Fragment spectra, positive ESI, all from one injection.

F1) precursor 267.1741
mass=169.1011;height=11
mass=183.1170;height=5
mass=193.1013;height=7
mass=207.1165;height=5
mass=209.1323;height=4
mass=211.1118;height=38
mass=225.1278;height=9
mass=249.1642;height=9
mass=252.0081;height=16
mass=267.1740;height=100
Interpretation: Ion formula C19H23O+; adduct and structure open. Confidence 1.00. Retention time: 10.7 min.
Assigned peaks: 169.1011 = C13H13+ loss of C6H10O | 183.1170 = C14H15+ loss of C5H8O | 193.1013 = C15H13+ loss of C4H10O | 207.1165 = C16H15+ loss of C3H8O | 209.1323 = C16H17+ loss of C3H6O | 211.1118 = C15H15O+ loss of C4H8 | 225.1278 = C16H17O+ loss of C3H6 | 249.1642 = C19H21+ loss of H2O | 267.1740 = C19H23O+ precursor

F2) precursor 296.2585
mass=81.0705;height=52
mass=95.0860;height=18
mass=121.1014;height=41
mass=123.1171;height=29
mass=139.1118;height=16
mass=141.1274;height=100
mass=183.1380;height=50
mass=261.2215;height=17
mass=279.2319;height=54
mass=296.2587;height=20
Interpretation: Ion formula C18H34NO2+; adduct and structure open. Confidence 1.00. Retention time: 10.3 min.
Assigned peaks: 81.0705 = C6H9+ | 95.0860 = C7H11+ | 121.1014 = C9H13+ loss of C9H21NO2 | 123.1171 = C9H15+ loss of C9H19NO2 | 139.1118 = C9H15O+ loss of C9H19NO | 141.1274 = C9H17O+ loss of C9H17NO | 183.1380 = C11H19O2+ loss of C7H15N | 261.2215 = C18H29O+ loss of H2O + NH3 | 279.2319 = C18H31O2+ loss of NH3 | 296.2587 = C18H34NO2+ precursor

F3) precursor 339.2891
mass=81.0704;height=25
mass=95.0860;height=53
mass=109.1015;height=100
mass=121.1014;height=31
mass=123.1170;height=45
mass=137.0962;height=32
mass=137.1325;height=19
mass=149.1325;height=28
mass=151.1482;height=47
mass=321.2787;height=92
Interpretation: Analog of FA 18:2; mass difference +58.0419, +C3H6O. Formula C21H38O3, [M+H]+. The scaffold is a hypothesis. Retention time: 10.7 min.
Assigned peaks: 81.0704 = C6H9+ | 95.0860 = C7H11+ | 109.1015 = C8H13+ | 121.1014 = C9H13+ | 123.1170 = C9H15+ | 137.0962 = C9H13O+ | 137.1325 = C10H17+ | 149.1325 = C11H17+ loss of C10H22O3 | 151.1482 = C11H19+ loss of C10H20O3 | 321.2787 = C21H37O2+ loss of H2O

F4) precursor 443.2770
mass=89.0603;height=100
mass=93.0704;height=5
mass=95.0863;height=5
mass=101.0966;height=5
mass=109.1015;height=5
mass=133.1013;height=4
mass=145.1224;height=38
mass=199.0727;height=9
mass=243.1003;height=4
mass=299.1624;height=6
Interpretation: Likely formula C20H43O8P ([M+H]+, ion C20H44O8P+). Confidence 0.91. Retention time: 10.4 min.
Assigned peaks: 89.0603 = C4H9O2+ | 93.0704 = C7H9+ | 95.0863 = C7H11+ | 101.0966 = C6H13O+ | 109.1015 = C8H13+ | 133.1013 = C10H13+ | 145.1224 = C8H17O2+ | 199.0727 = C6H16O5P+ | 243.1003 = C8H20O6P+ | 299.1624 = C12H28O6P+ loss of C8H16O2
Chance of each structure for C20H43O8P [M+H]+: CCCCOCCOCCOP(=O)(OCCOCCCC)OCCOCCCC (in silico), p=0.09 | CCCCOCCOCCOP(=O)(OCCCC)OCCOCCOCCCC (in silico), p=0.08 | none of these, p=0.83

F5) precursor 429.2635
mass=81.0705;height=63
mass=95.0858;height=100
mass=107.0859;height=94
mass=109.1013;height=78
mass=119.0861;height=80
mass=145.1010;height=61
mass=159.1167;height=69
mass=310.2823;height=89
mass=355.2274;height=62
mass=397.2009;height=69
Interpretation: Ion formula C26H37O5+; adduct and structure open. Confidence 0.99. Retention time: 10.5 min.
Assigned peaks: 81.0705 = C6H9+ | 95.0858 = C7H11+ | 107.0859 = C8H11+ | 109.1013 = C8H13+ | 119.0861 = C9H11+ | 145.1010 = C11H13+ | 159.1167 = C12H15+ | 355.2274 = C23H31O3+ loss of C3H6O2

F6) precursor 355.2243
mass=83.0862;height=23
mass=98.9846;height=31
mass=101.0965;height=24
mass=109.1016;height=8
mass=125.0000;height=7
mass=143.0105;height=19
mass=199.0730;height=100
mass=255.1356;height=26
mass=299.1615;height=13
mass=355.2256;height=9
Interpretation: Likely formula C16H35O6P ([M+H]+, ion C16H36O6P+). Likely class: Organic phosphoric acids and derivatives. Confidence 0.98. Retention time: 10.3 min.
Assigned peaks: 83.0862 = C6H11+ | 98.9846 = H4O4P+ | 101.0965 = C6H13O+ | 109.1016 = C8H13+ | 125.0000 = C2H6O4P+ | 143.0105 = C2H8O5P+ | 199.0730 = C6H16O5P+ loss of C10H20O | 255.1356 = C10H24O5P+ loss of C6H12O | 355.2256 = C16H36O6P+ precursor
Chance of each structure for C16H35O6P [M+H]+: CCCCOCCOP(=O)(OCCCC)OCCOCCCC (in silico), p=0.22 | none of these, p=0.78

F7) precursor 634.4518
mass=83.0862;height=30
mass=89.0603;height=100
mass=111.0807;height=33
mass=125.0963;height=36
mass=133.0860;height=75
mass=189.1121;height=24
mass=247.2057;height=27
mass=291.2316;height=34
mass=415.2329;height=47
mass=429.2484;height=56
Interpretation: [M+NH4]+ of C33H60O10: Nonoxynol-9, CCCCCCCCCc1ccc(OCCOCCOCCOCCOCCOCCOCCOCCOCCO)cc1, or an isomer much like it. Confidence 0.92. Retention time: 10.6 min.
Assigned peaks: 83.0862 = C6H11+ | 89.0603 = C4H9O2+ | 111.0807 = C7H11O+ | 125.0963 = C8H13O+ | 133.0860 = C6H13O3+ | 189.1121 = C9H17O4+ | 247.2057 = C17H27O+

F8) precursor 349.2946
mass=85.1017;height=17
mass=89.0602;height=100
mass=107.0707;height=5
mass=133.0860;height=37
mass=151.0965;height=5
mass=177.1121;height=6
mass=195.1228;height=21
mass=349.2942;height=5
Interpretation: Likely formula C19H40O5 ([M+H]+, ion C19H41O5+). Confidence 0.99. Retention time: 10.6 min.
Assigned peaks: 85.1017 = C6H13+ | 107.0707 = C4H11O3+ | 151.0965 = C6H15O4+ loss of C13H26O | 195.1228 = C8H19O5+ loss of C11H22 | 349.2942 = C19H41O5+ precursor
Chance of each structure for C19H40O5 [M+H]+: 2-[2-[2-(2-undecoxyethoxy)ethoxy]ethoxy]ethanol, CCCCCCCCCCCOCCOCCOCCOCCO, p=0.43 | 2-[2-[2-[2-(3-methyldecoxy)ethoxy]ethoxy]ethoxy]ethanol, CCCCCCCC(C)CCOCCOCCOCCOCCO, p=0.06 | 2-[2-[2-[2-(2-methyldecoxy)ethoxy]ethoxy]ethoxy]ethanol, CCCCCCCCC(C)COCCOCCOCCOCCO, p=0.05 | 2-[2-[2-[2-(9-methyldecoxy)ethoxy]ethoxy]ethoxy]ethanol, CC(C)CCCCCCCCOCCOCCOCCOCCO, p=0.04 | 2-[2-[2-[2-(4-methyldecoxy)ethoxy]ethoxy]ethoxy]ethanol, CCCCCCC(C)CCCOCCOCCOCCOCCO, p=0.03 | none of these, p=0.39

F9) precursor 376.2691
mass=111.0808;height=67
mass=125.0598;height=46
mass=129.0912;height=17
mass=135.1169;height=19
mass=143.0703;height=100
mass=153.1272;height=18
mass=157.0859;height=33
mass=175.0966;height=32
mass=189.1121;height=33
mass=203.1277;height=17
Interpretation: Likely formula C19H34O6 ([M+NH4]+, ion C19H38NO6+). Likely class: Fatty Acyls. Confidence 0.97. Retention time: 10.5 min.
Assigned peaks: 111.0808 = C7H11O+ | 125.0598 = C7H9O2+ | 129.0912 = C7H13O2+ | 135.1169 = C10H15+ | 143.0703 = C7H11O3+ | 153.1272 = C10H17O+ | 157.0859 = C8H13O3+ | 175.0966 = C8H15O4+ | 189.1121 = C9H17O4+ loss of C10H21NO2 | 203.1277 = C10H19O4+ loss of C9H19NO2

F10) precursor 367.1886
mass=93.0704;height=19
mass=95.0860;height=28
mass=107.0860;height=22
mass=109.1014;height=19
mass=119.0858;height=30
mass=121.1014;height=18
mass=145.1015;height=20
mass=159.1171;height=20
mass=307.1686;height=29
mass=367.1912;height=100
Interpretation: Ion formula C21H28NaO4+; adduct and structure open. Another ion of the same compound would help confirm this. Confidence 0.93. Retention time: 10.5 min.
Assigned peaks: 93.0704 = C7H9+ | 95.0860 = C7H11+ | 107.0860 = C8H11+ | 109.1014 = C8H13+ | 119.0858 = C9H11+ | 121.1014 = C9H13+ | 145.1015 = C11H13+ | 159.1171 = C12H15+ | 307.1686 = C19H24NaO2+ loss of C2H4O2 | 367.1912 = C21H28NaO4+ precursor

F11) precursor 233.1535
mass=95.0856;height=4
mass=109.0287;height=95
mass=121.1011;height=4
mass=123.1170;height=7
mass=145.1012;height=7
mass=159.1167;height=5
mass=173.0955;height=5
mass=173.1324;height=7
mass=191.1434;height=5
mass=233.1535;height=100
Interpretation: Ion formula C15H21O2+; adduct and structure open. Confidence 1.00. Retention time: 10.5 min.
Assigned peaks: 95.0856 = C7H11+ loss of C8H10O2 | 109.0287 = C6H5O2+ loss of C9H16 | 121.1011 = C9H13+ loss of C6H8O2 | 123.1170 = C9H15+ loss of C6H6O2 | 145.1012 = C11H13+ loss of C4H8O2 | 159.1167 = C12H15+ loss of C3H6O2 | 173.1324 = C13H17+ loss of C2H4O2 | 191.1434 = C13H19O+ loss of C2H2O | 233.1535 = C15H21O2+ precursor

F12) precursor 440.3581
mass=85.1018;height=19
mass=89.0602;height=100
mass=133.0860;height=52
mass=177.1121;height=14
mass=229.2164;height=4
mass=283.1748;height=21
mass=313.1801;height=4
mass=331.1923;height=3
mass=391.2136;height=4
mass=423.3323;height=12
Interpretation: Likely formula C22H46O7 ([M+NH4]+, ion C22H50NO7+). Likely class: Organooxygen compounds. Confidence 0.97. Retention time: 10.3 min.
Assigned peaks: 85.1018 = C6H13+ | 89.0602 = C4H9O2+ | 133.0860 = C6H13O3+ | 177.1121 = C8H17O4+ | 423.3323 = C22H47O7+ loss of NH3
Chance of each structure for C22H46O7 [M+NH4]+: CCCCCCCCCCOCCOCCOCCOCCOCCOCCO, p=0.44 | CC(C)CCCCCCCOCCOCCOCCOCCOCCOCCO, p=0.05 | none of these, p=0.51

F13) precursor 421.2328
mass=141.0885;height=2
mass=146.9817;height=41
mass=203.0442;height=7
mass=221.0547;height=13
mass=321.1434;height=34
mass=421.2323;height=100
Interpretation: Likely formula C18H39O7P ([M+Na]+, ion C18H39NaO7P+). Likely class: Organic phosphoric acids and derivatives. Confidence 1.00. Retention time: 10.4 min.
Assigned peaks: 141.0885 = C6H14NaO2+ | 146.9817 = C2H5NaO4P+ | 203.0442 = C6H13NaO4P+ | 221.0547 = C6H15NaO5P+ | 421.2323 = C18H39NaO7P+ precursor
Chance of each structure for C18H39O7P [M+Na]+: Tri(butoxyethyl)phosphate, CCCCOCCOP(=O)(OCCOCCCC)OCCOCCCC, p=0.17 | none of these, p=0.83

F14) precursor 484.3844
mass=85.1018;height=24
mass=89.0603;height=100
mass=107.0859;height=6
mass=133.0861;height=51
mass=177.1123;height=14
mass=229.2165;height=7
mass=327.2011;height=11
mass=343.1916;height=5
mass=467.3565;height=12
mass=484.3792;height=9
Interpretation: Likely formula C24H50O8 ([M+NH4]+, ion C24H54NO8+). Likely class: Organooxygen compounds. Confidence 0.98. Retention time: 10.3 min.
Assigned peaks: 85.1018 = C6H13+ | 89.0603 = C4H9O2+ | 107.0859 = C8H11+ | 133.0861 = C6H13O3+ | 177.1123 = C8H17O4+ | 229.2165 = C14H29O2+
Chance of each structure for C24H50O8 [M+NH4]+: CCCCCCCCCCOCCOCCOCCOCCOCCOCCOCCO, p=0.50 | none of these, p=0.50

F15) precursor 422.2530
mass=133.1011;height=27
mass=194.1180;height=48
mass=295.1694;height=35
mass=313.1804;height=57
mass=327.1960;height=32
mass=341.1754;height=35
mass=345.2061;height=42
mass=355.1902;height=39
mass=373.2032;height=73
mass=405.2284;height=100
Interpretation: Ion formula C23H36NO6+; adduct and structure open. Confidence 1.00. Retention time: 10.3 min.
Assigned peaks: 133.1011 = C10H13+ | 194.1180 = C11H16NO2+ | 295.1694 = C20H23O2+ loss of C3H13NO4 | 313.1804 = C20H25O3+ loss of C3H11NO3 | 327.1960 = C21H27O3+ loss of C2H9NO3 | 341.1754 = C21H25O4+ loss of C2H11NO2 | 345.2061 = C21H29O4+ loss of C2H7NO2 | 373.2032 = C22H29O5+ loss of CH7NO | 405.2284 = C23H33O6+ loss of NH3

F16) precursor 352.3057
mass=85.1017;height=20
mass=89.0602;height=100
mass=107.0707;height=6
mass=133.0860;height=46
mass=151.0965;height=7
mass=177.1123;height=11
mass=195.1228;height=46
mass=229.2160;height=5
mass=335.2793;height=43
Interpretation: Likely formula C18H38O5 ([M+NH4]+, ion C18H42NO5+). Confidence 0.98. Retention time: 10.4 min.
Assigned peaks: 85.1017 = C6H13+ | 107.0707 = C4H11O3+ | 151.0965 = C6H15O4+ | 195.1228 = C8H19O5+ loss of C10H23N | 335.2793 = C18H39O5+ loss of NH3
Chance of each structure for C18H38O5 [M+NH4]+: 2-[2-[2-(2-decoxyethoxy)ethoxy]ethoxy]ethanol, CCCCCCCCCCOCCOCCOCCOCCO, p=0.37 | 2-[2-[2-[2-(8-methylnonoxy)ethoxy]ethoxy]ethoxy]ethanol, CC(C)CCCCCCCOCCOCCOCCOCCO, p=0.05 | none of these, p=0.58

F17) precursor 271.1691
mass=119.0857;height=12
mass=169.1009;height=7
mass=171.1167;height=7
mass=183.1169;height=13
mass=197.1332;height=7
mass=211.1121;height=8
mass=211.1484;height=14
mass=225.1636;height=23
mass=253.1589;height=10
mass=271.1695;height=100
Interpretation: Ion formula C18H23O2+; adduct and structure open. Confidence 1.00. Retention time: 10.5 min.
Assigned peaks: 119.0857 = C9H11+ loss of C9H12O2 | 169.1009 = C13H13+ loss of C5H10O2 | 171.1167 = C13H15+ loss of C5H8O2 | 183.1169 = C14H15+ loss of C4H8O2 | 197.1332 = C15H17+ loss of C3H6O2 | 211.1121 = C15H15O+ loss of C3H8O | 211.1484 = C16H19+ loss of C2H4O2 | 225.1636 = C17H21+ loss of CH2O2 | 253.1589 = C18H21O+ loss of H2O | 271.1695 = C18H23O2+ precursor

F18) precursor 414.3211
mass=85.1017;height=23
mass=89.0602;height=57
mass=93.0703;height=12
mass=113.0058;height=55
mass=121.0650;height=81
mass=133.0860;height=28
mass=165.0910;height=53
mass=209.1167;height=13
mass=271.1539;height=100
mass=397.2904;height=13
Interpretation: Likely formula C23H40O5 ([M+NH4]+, ion C23H44NO5+). Confidence 0.99. Retention time: 10.7 min.
Assigned peaks: 85.1017 = C6H13+ | 93.0703 = C7H9+ | 121.0650 = C8H9O+ | 165.0910 = C10H13O2+ | 271.1539 = C14H23O5+ loss of C9H21N

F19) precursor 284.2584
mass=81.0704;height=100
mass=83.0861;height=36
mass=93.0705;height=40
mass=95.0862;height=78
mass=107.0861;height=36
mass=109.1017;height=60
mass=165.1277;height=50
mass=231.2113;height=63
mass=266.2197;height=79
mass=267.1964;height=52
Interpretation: Ion formula C17H34NO2+; adduct and structure open. Confidence 0.99. Retention time: 10.3 min.
Assigned peaks: 81.0704 = C6H9+ | 83.0861 = C6H11+ | 93.0705 = C7H9+ loss of C10H25NO2 | 95.0862 = C7H11+ loss of C10H23NO2 | 107.0861 = C8H11+ loss of C9H23NO2 | 109.1017 = C8H13+ loss of C9H21NO2 | 231.2113 = C17H27+ loss of 2 H2O + NH3

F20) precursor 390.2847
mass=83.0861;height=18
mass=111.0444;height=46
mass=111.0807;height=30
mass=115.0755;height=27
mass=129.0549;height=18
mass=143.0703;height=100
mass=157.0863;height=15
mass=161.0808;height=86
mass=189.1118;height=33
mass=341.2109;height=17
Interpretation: Likely formula C20H36O6 ([M+NH4]+, ion C20H40NO6+). Confidence 0.94. Retention time: 10.7 min.
Assigned peaks: 83.0861 = C6H11+ | 111.0444 = C6H7O2+ | 111.0807 = C7H11O+ | 115.0755 = C6H11O2+ | 129.0549 = C6H9O3+ | 143.0703 = C7H11O3+ | 157.0863 = C8H13O3+ | 161.0808 = C7H13O4+ | 189.1118 = C9H17O4+

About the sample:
Source given for the study: environmental samples
Acquired on: Q Exactive
Setting: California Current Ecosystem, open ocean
Extract: solid-phase extraction, PPL cartridge
Material: seawater dissolved organic matter
Title: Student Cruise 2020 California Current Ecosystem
